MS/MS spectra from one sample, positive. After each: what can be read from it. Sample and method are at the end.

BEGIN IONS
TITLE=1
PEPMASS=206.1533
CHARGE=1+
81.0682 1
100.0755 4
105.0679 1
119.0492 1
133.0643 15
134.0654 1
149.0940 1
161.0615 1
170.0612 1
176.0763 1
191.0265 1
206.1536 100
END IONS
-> C13H20NO+; most likely C13H19NO as [M+H]+. No structure assigned. Estimated probability 0.97. It comes off at 254 s.
Peaks: 100.0755 = C5H10NO+ | 119.0492 = C8H7O+ loss of C5H13N | 133.0643 = C9H9O+ loss of C4H11N | 206.1536 = C13H20NO+ (precursor)

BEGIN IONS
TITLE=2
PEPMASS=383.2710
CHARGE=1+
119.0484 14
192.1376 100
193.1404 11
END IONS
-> The ion is C24H35N2O2+. Class: Benzene and substituted derivatives. Estimated probability 1.00. It comes off at 341 s.
Peaks: 119.0484 = C8H7O+ | 192.1376 = C12H18NO+

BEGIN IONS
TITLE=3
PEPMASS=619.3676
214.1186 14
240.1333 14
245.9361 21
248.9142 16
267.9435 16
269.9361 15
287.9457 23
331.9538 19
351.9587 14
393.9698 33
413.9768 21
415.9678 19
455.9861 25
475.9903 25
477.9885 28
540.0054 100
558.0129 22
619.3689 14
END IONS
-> Not annotated. It comes off at 290 s.

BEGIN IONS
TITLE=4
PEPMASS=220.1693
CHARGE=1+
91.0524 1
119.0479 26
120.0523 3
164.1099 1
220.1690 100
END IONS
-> The ion is C14H22NO+. Class: Benzene and substituted derivatives. Estimated probability 1.00. It comes off at 298 s.
Peaks: 119.0479 = C8H7O+ | 220.1690 = C14H22NO+ (precursor)

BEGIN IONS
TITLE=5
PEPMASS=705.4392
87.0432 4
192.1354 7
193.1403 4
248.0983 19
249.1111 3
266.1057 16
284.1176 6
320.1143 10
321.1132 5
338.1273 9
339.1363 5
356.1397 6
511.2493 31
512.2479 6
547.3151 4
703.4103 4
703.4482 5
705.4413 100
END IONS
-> No annotation. It comes off at 261 s.

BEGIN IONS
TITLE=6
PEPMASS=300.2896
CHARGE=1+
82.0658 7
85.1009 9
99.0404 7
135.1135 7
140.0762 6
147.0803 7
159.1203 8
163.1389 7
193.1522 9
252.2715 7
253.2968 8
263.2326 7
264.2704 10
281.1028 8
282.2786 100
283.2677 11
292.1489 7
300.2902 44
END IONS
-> The ion is C18H38NO2+. Estimated probability 1.00. It comes off at 330 s.
Peaks: 82.0658 = C5H8N+ | 85.1009 = C6H13+ | 282.2786 = C18H36NO+ loss of H2O | 300.2902 = C18H38NO2+ (precursor)

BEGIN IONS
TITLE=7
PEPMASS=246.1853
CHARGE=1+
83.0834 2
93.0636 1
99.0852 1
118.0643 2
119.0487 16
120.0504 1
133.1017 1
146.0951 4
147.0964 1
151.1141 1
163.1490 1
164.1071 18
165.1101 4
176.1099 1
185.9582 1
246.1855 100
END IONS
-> C16H24NO+; most likely C16H23NO as [M+H]+. No structure assigned. Class: Benzene and substituted derivatives. Estimated probability 0.96. It comes off at 338 s.
Ranked candidates for C16H23NO [M+H]+: N-cyclohexyl-N-ethyl-4-methylbenzamide, CCN(C(=O)c1ccc(C)cc1)C1CCCCC1 0.13 | something else 0.87
Peaks: 118.0643 = C8H8N+ | 119.0487 = C8H7O+ | 146.0951 = C10H12N+ | 164.1071 = C10H14NO+ loss of C6H10 | 246.1855 = C16H24NO+ (precursor)

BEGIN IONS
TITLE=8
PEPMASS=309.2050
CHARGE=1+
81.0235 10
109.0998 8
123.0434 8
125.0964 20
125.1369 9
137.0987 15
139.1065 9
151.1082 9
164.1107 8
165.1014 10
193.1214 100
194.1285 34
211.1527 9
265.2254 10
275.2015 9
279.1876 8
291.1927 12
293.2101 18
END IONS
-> The ion is C18H29O4+. Estimated probability 0.96. It comes off at 336 s.
Peaks: 109.0998 = C8H13+ | 123.0434 = C7H7O2+ | 125.0964 = C8H13O+ | 193.1214 = C12H17O2+ | 194.1285 = C12H18O2+•

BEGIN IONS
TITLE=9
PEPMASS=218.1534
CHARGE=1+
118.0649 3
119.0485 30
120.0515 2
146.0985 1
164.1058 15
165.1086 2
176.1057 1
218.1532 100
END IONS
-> The ion is C14H20NO+. Class: Benzene and substituted derivatives. Estimated probability 1.00. It comes off at 285 s.
Peaks: 118.0649 = C8H8N+ | 119.0485 = C8H7O+ loss of C6H13N | 164.1058 = C10H14NO+ loss of C4H6 | 218.1532 = C14H20NO+ (precursor)

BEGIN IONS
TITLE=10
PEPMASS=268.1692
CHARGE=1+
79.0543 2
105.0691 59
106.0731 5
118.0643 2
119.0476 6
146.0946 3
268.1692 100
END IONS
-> The ion is C18H22NO+. Class: Benzene and substituted derivatives. Estimated probability 1.00. It comes off at 324 s.
Peaks: 105.0691 = C8H9+ | 268.1692 = C18H22NO+ (precursor)

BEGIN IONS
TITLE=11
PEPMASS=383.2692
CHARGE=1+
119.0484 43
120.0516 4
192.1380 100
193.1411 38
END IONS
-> The ion is C24H35N2O2+. Estimated probability 1.00. It comes off at 242 s.
Peaks: 119.0484 = C8H7O+ | 192.1380 = C12H18NO+

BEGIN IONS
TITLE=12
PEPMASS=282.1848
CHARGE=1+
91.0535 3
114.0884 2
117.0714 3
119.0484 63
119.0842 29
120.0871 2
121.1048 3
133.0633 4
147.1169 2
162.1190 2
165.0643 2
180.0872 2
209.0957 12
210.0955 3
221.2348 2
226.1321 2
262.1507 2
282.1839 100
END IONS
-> The ion is C19H24NO+. Class: Benzene and substituted derivatives. Estimated probability 0.98. It comes off at 332 s.
Peaks: 91.0535 = C7H7+ | 119.0484 = C8H7O+ | 119.0842 = C9H11+ | 133.0633 = C9H9O+ | 209.0957 = C15H13O+ loss of C4H11N | 282.1839 = C19H24NO+ (precursor)
